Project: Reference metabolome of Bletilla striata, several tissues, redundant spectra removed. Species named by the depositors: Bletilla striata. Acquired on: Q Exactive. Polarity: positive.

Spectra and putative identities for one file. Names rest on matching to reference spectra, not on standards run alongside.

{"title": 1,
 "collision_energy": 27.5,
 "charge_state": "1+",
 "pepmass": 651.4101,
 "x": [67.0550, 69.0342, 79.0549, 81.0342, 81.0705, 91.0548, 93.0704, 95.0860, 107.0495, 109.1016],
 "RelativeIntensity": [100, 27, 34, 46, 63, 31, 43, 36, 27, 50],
 "ion": ["C5H7+", "C4H5O+", "C6H7+", "C5H5O+", "C6H9+", "C7H7+", "C7H9+", "C7H11+", "C7H7O+", "C8H13+"]}
Result: Ion formula C36H59O10+; adduct and structure open.

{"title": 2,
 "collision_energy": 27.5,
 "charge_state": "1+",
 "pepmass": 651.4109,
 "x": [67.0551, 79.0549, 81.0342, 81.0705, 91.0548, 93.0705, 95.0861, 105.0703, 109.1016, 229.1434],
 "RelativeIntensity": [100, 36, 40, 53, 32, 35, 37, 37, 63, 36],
 "ion": ["C5H7+", "C6H7+", "C5H5O+", "C6H9+", "C7H7+", "C7H9+", "C7H11+", "C8H9+", "C8H13+", "C12H21O4+"]}
Result: Ion formula C36H59O10+; adduct and structure open.

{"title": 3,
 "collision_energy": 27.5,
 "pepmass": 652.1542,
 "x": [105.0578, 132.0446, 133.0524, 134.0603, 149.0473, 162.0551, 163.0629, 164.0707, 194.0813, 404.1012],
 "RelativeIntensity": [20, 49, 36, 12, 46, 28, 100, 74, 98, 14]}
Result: Not annotated.

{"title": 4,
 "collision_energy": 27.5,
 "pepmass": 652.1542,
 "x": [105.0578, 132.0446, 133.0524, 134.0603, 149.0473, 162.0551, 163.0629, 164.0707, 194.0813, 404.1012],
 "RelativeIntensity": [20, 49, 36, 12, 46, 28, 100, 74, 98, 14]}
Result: Unassigned.

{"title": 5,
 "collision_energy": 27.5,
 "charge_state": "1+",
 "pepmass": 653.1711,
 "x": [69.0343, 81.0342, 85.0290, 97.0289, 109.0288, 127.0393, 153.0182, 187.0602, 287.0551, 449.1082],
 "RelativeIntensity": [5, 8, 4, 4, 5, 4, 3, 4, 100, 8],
 "ion": ["C4H5O+", "C5H5O+", "C4H5O2+", "C5H5O2+", "C6H5O2+", "C6H7O3+", "C7H5O4+", "C8H11O5+", "C15H11O6+", "C21H21O11+"]}
Result: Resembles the [M+H]+ spectrum of kaempferol-3-O-hexoxyl-hexoside (O=c1c(OC2OC(COC3OC(CO)C(O)C(O)C3O)C(O)C(O)C2O)c(-c2ccc(O)cc2)oc2cc(O)cc(O)c12, m/z 611.1607); the precursor differs by +C2H2O. That gives C29H32O17 ([M+H]+).

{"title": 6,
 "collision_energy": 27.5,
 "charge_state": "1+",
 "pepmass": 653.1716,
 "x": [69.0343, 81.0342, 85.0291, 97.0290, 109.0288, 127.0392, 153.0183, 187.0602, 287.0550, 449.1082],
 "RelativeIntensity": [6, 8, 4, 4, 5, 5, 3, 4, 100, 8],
 "ion": ["C4H5O+", "C5H5O+", "C4H5O2+", "C5H5O2+", "C6H5O2+", "C6H7O3+", "C7H5O4+", "C8H11O5+", "C15H11O6+", "C21H21O11+"]}
Result: Level 3: related to the [M+H]+ ion of kaempferol-3-O-hexoxyl-hexoside, O=c1c(OC2OC(COC3OC(CO)C(O)C(O)C3O)C(O)C(O)C2O)c(-c2ccc(O)cc2)oc2cc(O)cc(O)c12, with +C2H2O (+42.0106 Da). So [M+H]+ of C29H32O17.

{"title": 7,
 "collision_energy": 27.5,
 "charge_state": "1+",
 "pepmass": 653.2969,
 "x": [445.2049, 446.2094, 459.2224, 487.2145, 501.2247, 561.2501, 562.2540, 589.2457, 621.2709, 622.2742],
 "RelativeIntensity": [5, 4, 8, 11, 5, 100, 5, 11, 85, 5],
 "ion": ["", "C26H28N3O4+", "", "", "", "C34H33N4O4+ loss of C3H8O3", "", "C35H33N4O5+ loss of C2H8O2", "C36H37N4O6+ loss of CH4O", ""]}
Result: Likely formula C37H40N4O7 ([M+H]+, ion C37H41N4O7+). Class: Tetrapyrroles and derivatives.
Ranked candidates for C37H40N4O7 [M+H]+: C=Cc1c2[nH]c(c1C)C=C1N=C(C(=C(O)C(=O)OC)C3=NC(=CC4=NC(=C2)C(C)=C4CC)C(C)=C3C(=O)OC)C(CCC(=O)OC)C1C (14%); C=Cc1c(C)c2cc3nc(c4c5nc(cc6[nH]c(cc1[nH]2)c(C)c6CC)C(C)=C5C(=O)OC4(OC)C(=O)OC)C(CCC(=O)OC)C3C (8%); something else (78%)

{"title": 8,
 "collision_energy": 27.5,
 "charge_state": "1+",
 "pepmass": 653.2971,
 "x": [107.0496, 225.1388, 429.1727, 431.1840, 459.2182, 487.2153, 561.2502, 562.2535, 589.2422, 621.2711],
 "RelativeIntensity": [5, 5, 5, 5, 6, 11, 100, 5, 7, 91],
 "ion": ["C7H7O+", "C15H17N2+", "C28H21N4O+", "C22H27N2O7+", "", "C31H27N4O2+", "C34H33N4O4+ loss of C3H8O3", "", "", "C36H37N4O6+ loss of CH4O"]}
Result: Likely formula C37H40N4O7 ([M+H]+, ion C37H41N4O7+). Class: Tetrapyrroles and derivatives.
Ranked candidates for C37H40N4O7 [M+H]+: C=Cc1c2[nH]c(c1C)C=C1N=C(C(=C(O)C(=O)OC)C3=NC(=CC4=NC(=C2)C(C)=C4CC)C(C)=C3C(=O)OC)C(CCC(=O)OC)C1C (14%); C=Cc1c(C)c2cc3nc(c4c5nc(cc6[nH]c(cc1[nH]2)c(C)c6CC)C(C)=C5C(=O)OC4(OC)C(=O)OC)C(CCC(=O)OC)C3C (8%); something else (78%)

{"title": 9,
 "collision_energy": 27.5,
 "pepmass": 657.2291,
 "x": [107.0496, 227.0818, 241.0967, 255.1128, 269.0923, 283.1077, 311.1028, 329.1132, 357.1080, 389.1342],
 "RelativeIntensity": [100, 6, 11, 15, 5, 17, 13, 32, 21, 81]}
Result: Unknown.

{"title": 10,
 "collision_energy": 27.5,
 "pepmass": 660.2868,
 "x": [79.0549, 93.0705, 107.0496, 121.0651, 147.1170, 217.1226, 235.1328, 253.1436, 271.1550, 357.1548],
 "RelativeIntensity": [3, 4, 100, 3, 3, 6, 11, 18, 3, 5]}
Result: No confident match or formula.

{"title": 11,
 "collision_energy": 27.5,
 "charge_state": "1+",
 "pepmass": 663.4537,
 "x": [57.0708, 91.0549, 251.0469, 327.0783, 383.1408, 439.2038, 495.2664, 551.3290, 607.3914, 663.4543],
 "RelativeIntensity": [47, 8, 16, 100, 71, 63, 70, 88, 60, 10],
 "ion": ["", "", "", "C18H16O4P+", "C22H24O4P+", "C26H32O4P+", "C30H40O4P+", "C34H48O4P+", "C38H56O4P+ loss of C4H8", "C42H64O4P+ precursor"]}
Result: Level 3: C42H63O4P | [M+H]+ | Tris(2,4-di-tert-butylphenyl)phosphate or isomer | c1(C(C)(C)C)cc(C(C)(C)C)ccc1OP(=O)(Oc1ccc(C(C)(C)C)cc1C(C)(C)C)Oc1ccc(C(C)(C)C)cc1C(C)(C)C

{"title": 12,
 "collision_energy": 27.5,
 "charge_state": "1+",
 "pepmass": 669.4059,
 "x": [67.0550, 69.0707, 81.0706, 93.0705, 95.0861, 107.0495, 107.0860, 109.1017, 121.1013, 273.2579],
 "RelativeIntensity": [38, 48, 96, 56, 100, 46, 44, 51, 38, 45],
 "ion": ["C5H7+", "C5H9+", "C6H9+", "C7H9+", "C7H11+", "C7H7O+", "C8H11+", "C8H13+", "C9H13+", "C20H33+"]}
Result: Ion formula C32H61O14+; adduct and structure open.

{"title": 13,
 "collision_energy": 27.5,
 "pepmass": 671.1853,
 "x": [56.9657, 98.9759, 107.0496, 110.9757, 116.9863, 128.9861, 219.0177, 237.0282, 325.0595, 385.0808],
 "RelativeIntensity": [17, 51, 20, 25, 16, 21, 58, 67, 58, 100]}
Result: Unknown.

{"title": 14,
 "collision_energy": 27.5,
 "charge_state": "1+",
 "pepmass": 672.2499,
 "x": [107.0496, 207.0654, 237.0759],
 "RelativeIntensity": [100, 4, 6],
 "ion": ["C7H7O+", "", "C12H13O5+"]}
Result: Likely formula C30H38O16 ([M+NH4]+, ion C30H42NO16+).
Ranked candidates for C30H38O16 [M+NH4]+: COc1cc(C=CC(=O)OCc2ccc(OC3OC(CO)C(O)C(O)C3O)cc2)cc(OC)c1OC1OC(CO)C(O)C(O)C1O (in silico) (15%); O=C(O)CC(Cc1ccccc1)(OC1OC(CO)C(O)C(O)C1O)C(=O)OCc1ccc(OC2OC(CO)C(O)C(O)C2O)cc1 (in silico) (3%); something else (82%)

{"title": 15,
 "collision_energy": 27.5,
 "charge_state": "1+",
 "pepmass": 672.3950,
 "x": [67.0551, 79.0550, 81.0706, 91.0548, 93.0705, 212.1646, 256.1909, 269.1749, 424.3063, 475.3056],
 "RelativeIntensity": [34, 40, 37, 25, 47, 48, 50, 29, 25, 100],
 "ion": ["C5H7+", "C6H7+", "C6H9+", "C7H7+", "C7H9+", "C12H22NO2+", "C14H26NO3+", "C15H25O4+", "C24H42NO5+", "C28H43O6+"]}
Result: Ion formula C34H58NO12+; adduct and structure open.

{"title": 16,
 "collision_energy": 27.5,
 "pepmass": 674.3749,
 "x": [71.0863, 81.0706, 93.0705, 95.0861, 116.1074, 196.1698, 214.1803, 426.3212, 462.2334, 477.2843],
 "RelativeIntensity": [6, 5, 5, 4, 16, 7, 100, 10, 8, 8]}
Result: Unknown.

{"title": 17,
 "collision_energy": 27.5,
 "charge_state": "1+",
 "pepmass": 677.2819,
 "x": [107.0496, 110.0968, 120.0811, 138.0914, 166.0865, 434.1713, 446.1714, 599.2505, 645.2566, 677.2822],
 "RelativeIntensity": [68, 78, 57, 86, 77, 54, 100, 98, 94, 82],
 "ion": ["C7H7O+", "C7H12N+", "C8H10N+", "C8H12NO+", "C9H12NO2+", "C24H24N3O5+", "C25H24N3O5+", "C33H35N4O7+ loss of C2H6O3", "C34H37N4O9+ loss of CH4O", "C35H41N4O10+ precursor"]}
Result: Likely formula C35H40N4O10 ([M+H]+, ion C35H41N4O10+).
Ranked candidates for C35H40N4O10 [M+H]+: COC(=O)C1C(=O)c2c([nH]c(Cc3[nH]c(C=O)c(C)c3CCO)c2C)C1=C1N=C(C=C2NC(=O)C(C(O)CO)=C2C)C(C)C1CCC(=O)O (in silico) (15%); something else (85%)

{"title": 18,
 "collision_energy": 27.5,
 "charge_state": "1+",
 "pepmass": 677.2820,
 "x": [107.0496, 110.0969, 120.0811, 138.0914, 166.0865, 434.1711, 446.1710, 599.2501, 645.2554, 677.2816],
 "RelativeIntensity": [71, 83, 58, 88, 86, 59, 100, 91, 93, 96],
 "ion": ["C7H7O+", "C7H12N+", "C8H10N+", "C8H12NO+", "C9H12NO2+", "C24H24N3O5+", "C22H26N2O8+•", "", "", "C35H41N4O10+ precursor"]}
Result: Likely formula C35H40N4O10 ([M+H]+, ion C35H41N4O10+).
Ranked candidates for C35H40N4O10 [M+H]+: COC(=O)C1C(=O)c2c([nH]c(Cc3[nH]c(C=O)c(C)c3CCO)c2C)C1=C1N=C(C=C2NC(=O)C(C(O)CO)=C2C)C(C)C1CCC(=O)O (in silico) (15%); something else (85%)

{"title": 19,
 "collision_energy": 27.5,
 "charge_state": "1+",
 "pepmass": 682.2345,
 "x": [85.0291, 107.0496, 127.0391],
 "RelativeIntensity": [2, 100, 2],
 "ion": ["", "C7H7O+", ""]}
Result: Ion formula C31H40NO16+; adduct and structure open.

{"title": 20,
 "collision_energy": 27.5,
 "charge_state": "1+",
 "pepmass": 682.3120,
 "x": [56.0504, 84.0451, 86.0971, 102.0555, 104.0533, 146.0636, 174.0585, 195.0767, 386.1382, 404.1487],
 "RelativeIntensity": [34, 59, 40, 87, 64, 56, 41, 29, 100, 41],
 "ion": ["C3H6N+", "C4H6NO+", "C5H12N+", "C4H8NO2+", "C4H10NS+", "C6H12NOS+", "C7H12NO2S+", "C9H11N2O3+", "C16H24N3O6S+", "C16H26N3O7S+"]}
Result: Likely formula C31H47N5O10S ([M+H]+, ion C31H48N5O10S+).
